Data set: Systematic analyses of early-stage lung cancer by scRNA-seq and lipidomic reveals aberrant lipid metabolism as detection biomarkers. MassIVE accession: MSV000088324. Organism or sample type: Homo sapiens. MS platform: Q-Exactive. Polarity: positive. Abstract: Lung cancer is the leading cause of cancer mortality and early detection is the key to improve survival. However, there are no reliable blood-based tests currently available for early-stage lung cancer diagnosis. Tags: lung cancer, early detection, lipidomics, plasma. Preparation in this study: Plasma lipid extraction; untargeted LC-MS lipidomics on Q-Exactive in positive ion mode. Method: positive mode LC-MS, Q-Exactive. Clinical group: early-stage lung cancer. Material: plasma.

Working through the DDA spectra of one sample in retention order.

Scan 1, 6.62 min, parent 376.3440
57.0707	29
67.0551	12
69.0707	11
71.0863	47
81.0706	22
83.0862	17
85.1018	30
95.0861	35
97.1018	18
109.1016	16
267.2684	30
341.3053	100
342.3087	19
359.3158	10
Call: [M+NH4]+ of C21H42O4. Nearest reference: MG 18:0; the fit is partial. Belongs to monoacylglycerol.
Annotated peaks: 71.0863 C5H11+; 81.0706 C6H9+; 83.0862 C6H11+; 85.1018 C6H13+; 95.0861 C7H11+; 97.1018 C7H13+; 109.1016 C8H13+; 267.2684 C18H35O+; 341.3053 C21H41O3+ (H2O + NH3 lost)

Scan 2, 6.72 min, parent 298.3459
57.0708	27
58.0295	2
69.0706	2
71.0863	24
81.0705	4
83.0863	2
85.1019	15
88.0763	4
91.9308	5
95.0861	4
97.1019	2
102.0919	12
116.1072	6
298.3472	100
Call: Ion formula C20H44N+; adduct and structure open.
Annotated peaks: 57.0708 C4H9+; 69.0706 C5H9+; 71.0863 C5H11+; 83.0863 C6H11+; 85.1019 C6H13+; 97.1019 C7H13+; 298.3472 C20H44N+ (precursor)

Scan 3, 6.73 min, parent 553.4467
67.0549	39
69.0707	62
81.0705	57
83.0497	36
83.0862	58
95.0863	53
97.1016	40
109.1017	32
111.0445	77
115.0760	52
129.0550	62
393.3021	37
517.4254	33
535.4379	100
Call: Precursor ion composition C33H61O6+; no structure assigned.
Annotated peaks: 67.0549 C5H7+; 69.0707 C5H9+; 81.0705 C6H9+; 83.0497 C5H7O+; 83.0862 C6H11+; 95.0863 C7H11+; 97.1016 C7H13+; 109.1017 C8H13+; 111.0445 C6H7O2+; 115.0760 C6H11O2+; 129.0550 C6H9O3+; 393.3021 C24H41O4+; 517.4254 C33H57O4+ (2 H2O lost); 535.4379 C33H59O5+ (H2O lost)

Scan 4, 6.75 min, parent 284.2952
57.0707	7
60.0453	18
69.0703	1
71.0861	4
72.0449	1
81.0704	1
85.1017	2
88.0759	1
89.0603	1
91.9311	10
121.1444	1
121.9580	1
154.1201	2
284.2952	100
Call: C18H38NO+; most likely C18H37NO as [M+H]+. No structure assigned.
Structure candidates for C18H37NO [M+H]+, most likely first: N-hexadecylacetamide, CCCCCCCCCCCCCCCCNC(C)=O 0.40; something else 0.60
Annotated peaks: 57.0707 C4H9+; 60.0453 C2H6NO+; 69.0703 C5H9+; 71.0861 C5H11+; 72.0449 C3H6NO+; 81.0704 C6H9+; 85.1017 C6H13+; 88.0759 C4H10NO+; 284.2952 C18H38NO+ (precursor)

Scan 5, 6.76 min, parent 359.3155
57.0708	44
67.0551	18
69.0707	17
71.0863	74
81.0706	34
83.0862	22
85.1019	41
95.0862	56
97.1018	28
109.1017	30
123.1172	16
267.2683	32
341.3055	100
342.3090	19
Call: MG 18:0, C21H42O4, [M+H]+ (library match).
Annotated peaks: 57.0708 C4H9+; 67.0551 C5H7+; 69.0707 C5H9+; 71.0863 C5H11+; 81.0706 C6H9+; 83.0862 C6H11+; 85.1019 C6H13+; 95.0862 C7H11+; 97.1018 C7H13+; 109.1017 C8H13+; 123.1172 C9H15+; 267.2683 C18H35O+ (C3H8O3 lost); 341.3055 C21H41O3+ (H2O lost)

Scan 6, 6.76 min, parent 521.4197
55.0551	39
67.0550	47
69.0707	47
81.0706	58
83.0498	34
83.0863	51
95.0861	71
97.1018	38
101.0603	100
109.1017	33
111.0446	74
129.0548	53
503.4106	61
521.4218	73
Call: Level 4: C32H57O5+.
Annotated peaks: 55.0551 C4H7+; 67.0550 C5H7+; 69.0707 C5H9+; 81.0706 C6H9+; 83.0498 C5H7O+; 83.0863 C6H11+; 95.0861 C7H11+; 97.1018 C7H13+; 101.0603 C5H9O2+; 109.1017 C8H13+; 111.0446 C6H7O2+; 129.0548 C6H9O3+; 503.4106 C32H55O4+ (H2O lost); 521.4218 C32H57O5+ (precursor)

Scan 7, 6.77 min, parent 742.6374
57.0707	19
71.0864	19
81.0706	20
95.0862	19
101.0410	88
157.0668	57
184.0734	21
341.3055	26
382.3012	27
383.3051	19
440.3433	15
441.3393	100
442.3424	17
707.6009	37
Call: diacylglycerol; DG 18:0_26:6; C47H80O5; [M+NH4]+.
Annotated peaks: 57.0707 C4H9+; 71.0864 C5H11+; 81.0706 C6H9+; 95.0862 C7H11+; 341.3055 C21H41O3+; 441.3393 C29H45O3+; 707.6009 C47H79O4+ (H2O + NH3 lost)

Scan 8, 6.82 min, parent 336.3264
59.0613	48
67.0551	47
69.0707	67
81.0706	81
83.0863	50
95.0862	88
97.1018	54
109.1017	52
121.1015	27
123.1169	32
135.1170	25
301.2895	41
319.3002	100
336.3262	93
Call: Ion formula C22H42NO+; adduct and structure open.
Annotated peaks: 67.0551 C5H7+; 69.0707 C5H9+; 81.0706 C6H9+; 83.0863 C6H11+; 95.0862 C7H11+; 97.1018 C7H13+; 109.1017 C8H13+; 121.1015 C9H13+; 123.1169 C9H15+; 135.1170 C10H15+; 301.2895 C22H37+ (H2O + NH3 lost); 319.3002 C22H39O+ (NH3 lost); 336.3262 C22H42NO+ (precursor)

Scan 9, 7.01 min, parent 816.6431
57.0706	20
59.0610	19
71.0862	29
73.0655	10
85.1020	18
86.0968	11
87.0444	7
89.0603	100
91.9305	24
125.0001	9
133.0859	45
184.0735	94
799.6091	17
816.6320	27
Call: phosphatidylcholine; PC 38:1; C46H90NO8P; [M+H]+.
Annotated peaks: 57.0706 C4H9+; 71.0862 C5H11+; 73.0655 C4H9O+; 85.1020 C6H13+; 86.0968 C5H12N+; 87.0444 C4H7O2+; 125.0001 C2H6O4P+

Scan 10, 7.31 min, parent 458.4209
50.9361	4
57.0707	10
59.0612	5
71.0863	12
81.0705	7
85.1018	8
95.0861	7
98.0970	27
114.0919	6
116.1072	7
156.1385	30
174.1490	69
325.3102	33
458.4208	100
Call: Ion formula C27H56NO4+; adduct and structure open. Class: Fatty Acyls.
Annotated peaks: 57.0707 C4H9+; 71.0863 C5H11+; 81.0705 C6H9+; 85.1018 C6H13+; 95.0861 C7H11+; 98.0970 C6H12N+; 114.0919 C6H12NO+; 116.1072 C6H14NO+; 156.1385 C9H18NO+; 174.1490 C9H20NO2+; 325.3102 C21H41O2+; 458.4208 C27H56NO4+ (precursor)

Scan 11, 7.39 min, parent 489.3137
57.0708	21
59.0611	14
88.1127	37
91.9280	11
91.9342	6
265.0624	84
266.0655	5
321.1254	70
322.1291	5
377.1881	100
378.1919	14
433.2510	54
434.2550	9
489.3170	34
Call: C29H46O4P+; most likely C29H45O4P as [M+H]+. No structure assigned. Class: Organic phosphoric acids and derivatives.
Structure candidates for C29H45O4P [M+H]+, most likely first: bis(2,4-ditert-butylphenyl) methyl phosphate, COP(=O)(Oc1ccc(C(C)(C)C)cc1C(C)(C)C)Oc1ccc(C(C)(C)C)cc1C(C)(C)C 0.30; Cc1cc(C(C)(C)C)c(OP(=O)(O)Oc2ccc(C(C)(C)C)cc2C(C)(C)C)c(C(C)(C)C)c1 (in silico) 0.08; something else 0.62
Annotated peaks: 57.0708 C4H9+; 265.0624 C13H14O4P+; 321.1254 C17H22O4P+; 377.1881 C21H30O4P+; 433.2510 C25H38O4P+ (C4H8 lost); 489.3170 C29H46O4P+ (precursor)

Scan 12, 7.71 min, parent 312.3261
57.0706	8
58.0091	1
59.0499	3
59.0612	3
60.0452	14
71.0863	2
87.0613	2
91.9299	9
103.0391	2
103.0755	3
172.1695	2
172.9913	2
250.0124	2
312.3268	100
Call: Ion formula C20H42NO+; adduct and structure open. Possibly formed in the source.
Annotated peaks: 57.0706 C4H9+; 59.0499 C3H7O+; 60.0452 C2H6NO+; 71.0863 C5H11+; 172.1695 C10H22NO+; 312.3268 C20H42NO+ (precursor)

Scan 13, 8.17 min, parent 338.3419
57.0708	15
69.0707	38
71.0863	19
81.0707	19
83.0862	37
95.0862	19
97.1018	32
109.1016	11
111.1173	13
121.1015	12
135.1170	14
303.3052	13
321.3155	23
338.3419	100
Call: Ion formula C22H44NO+; adduct and structure open. Class: Fatty Acyls. Possibly formed in the source.
Annotated peaks: 57.0708 C4H9+; 69.0707 C5H9+; 71.0863 C5H11+; 81.0707 C6H9+; 83.0862 C6H11+; 95.0862 C7H11+; 97.1018 C7H13+; 109.1016 C8H13+; 111.1173 C8H15+; 121.1015 C9H13+; 135.1170 C10H15+; 303.3052 C22H39+ (H2O + NH3 lost); 321.3155 C22H41O+ (NH3 lost); 338.3419 C22H44NO+ (precursor)

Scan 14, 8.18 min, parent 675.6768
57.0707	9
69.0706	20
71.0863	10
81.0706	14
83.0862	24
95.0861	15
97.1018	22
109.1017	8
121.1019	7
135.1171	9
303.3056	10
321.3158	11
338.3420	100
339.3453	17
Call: Ion formula C44H87N2O2+; adduct and structure open. Class: Fatty Acyls.
Annotated peaks: 57.0707 C4H9+; 69.0706 C5H9+; 71.0863 C5H11+; 81.0706 C6H9+; 83.0862 C6H11+; 95.0861 C7H11+; 97.1018 C7H13+; 109.1017 C8H13+; 121.1019 C9H13+; 135.1171 C10H15+; 303.3056 C22H39+; 321.3158 C22H41O+; 338.3420 C22H44NO+

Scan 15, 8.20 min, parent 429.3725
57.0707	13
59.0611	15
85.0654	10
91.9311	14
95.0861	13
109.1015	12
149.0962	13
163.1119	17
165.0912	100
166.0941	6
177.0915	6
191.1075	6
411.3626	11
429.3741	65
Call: Ion formula C29H49O2+; adduct and structure open.
Annotated peaks: 57.0707 C4H9+; 85.0654 C5H9O+; 95.0861 C7H11+; 109.1015 C8H13+; 149.0962 C10H13O+; 163.1119 C11H15O+; 165.0912 C10H13O2+; 177.0915 C11H13O2+; 191.1075 C12H15O2+; 411.3626 C29H47O+ (H2O lost); 429.3741 C29H49O2+ (precursor)

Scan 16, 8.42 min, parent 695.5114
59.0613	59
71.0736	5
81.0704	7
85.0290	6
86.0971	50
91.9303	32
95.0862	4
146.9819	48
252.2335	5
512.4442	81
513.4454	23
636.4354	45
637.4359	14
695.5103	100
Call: C37H73N2NaO6P+; most likely C37H73N2O6P as [M+Na]+. No structure assigned. Class: Sphingolipids.
Annotated peaks: 59.0613 C2H7N2+; 81.0704 C6H9+; 85.0290 C4H5O2+; 86.0971 C5H12N+; 95.0862 C7H11+; 252.2335 C16H30NO+; 512.4442 C32H59NNaO2+; 636.4354 C34H64NNaO6P+ (C3H9N lost); 695.5103 C37H73N2NaO6P+ (precursor)

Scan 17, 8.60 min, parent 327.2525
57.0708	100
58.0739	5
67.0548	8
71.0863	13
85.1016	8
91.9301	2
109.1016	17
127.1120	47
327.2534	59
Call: Ion formula C19H35O4+; adduct and structure open. Possibly formed in the source.
Annotated peaks: 57.0708 C4H9+; 67.0548 C5H7+; 71.0863 C5H11+; 85.1016 C6H13+; 109.1016 C8H13+; 127.1120 C8H15O+; 327.2534 C19H35O4+ (precursor)

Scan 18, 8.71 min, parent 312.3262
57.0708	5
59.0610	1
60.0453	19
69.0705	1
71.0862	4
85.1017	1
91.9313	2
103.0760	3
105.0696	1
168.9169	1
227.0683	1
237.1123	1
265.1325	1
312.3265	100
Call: C20H42NO+; most likely C20H41NO as [M+H]+. No structure assigned.
Structure candidates for C20H41NO [M+H]+, most likely first: N-octadecylacetamide, CCCCCCCCCCCCCCCCCCNC(C)=O 0.55; something else 0.45
Annotated peaks: 57.0708 C4H9+; 60.0453 C2H6NO+; 69.0705 C5H9+; 71.0862 C5H11+; 85.1017 C6H13+; 312.3265 C20H42NO+ (precursor)

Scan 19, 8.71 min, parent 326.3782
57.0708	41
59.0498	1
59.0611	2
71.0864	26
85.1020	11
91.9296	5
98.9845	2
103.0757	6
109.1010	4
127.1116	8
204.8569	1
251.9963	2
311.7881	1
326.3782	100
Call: Ion formula C22H48N+; adduct and structure open. Class: Organonitrogen compounds.
Annotated peaks: 57.0708 C4H9+; 71.0864 C5H11+; 85.1020 C6H13+; 326.3782 C22H48N+ (precursor)

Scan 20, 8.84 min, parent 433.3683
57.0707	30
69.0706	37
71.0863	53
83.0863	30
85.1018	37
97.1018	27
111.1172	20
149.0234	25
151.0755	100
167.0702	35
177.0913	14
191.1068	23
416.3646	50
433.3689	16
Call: Ion formula C28H49O3+; adduct and structure open.
Structure candidates for C28H48O3 [M+H]+, most likely first: beta-Tocopheryl quinone, CC1=CC(=O)C(C)=C(CCC(C)(O)CCCC(C)CCCC(C)CCCC(C)C)C1=O 0.12; CC1=C(C)C2(O)OC(C)(CCCC(C)CCCC(C)CCCC(C)C)CCC2=CC1=O 0.12; gamma-tocopherylquinone, CC1=C(C)C(=O)C(CCC(C)(O)CCCC(C)CCCC(C)CCCC(C)C)=CC1=O 0.06; something else 0.70
Annotated peaks: 57.0707 C4H9+; 69.0706 C5H9+; 71.0863 C5H11+; 83.0863 C6H11+; 85.1018 C6H13+; 97.1018 C7H13+; 111.1172 C8H15+; 151.0755 C9H11O2+; 167.0702 C9H11O3+; 177.0913 C11H13O2+; 191.1068 C12H15O2+; 416.3646 C28H48O2+•; 433.3689 C28H49O3+ (precursor)
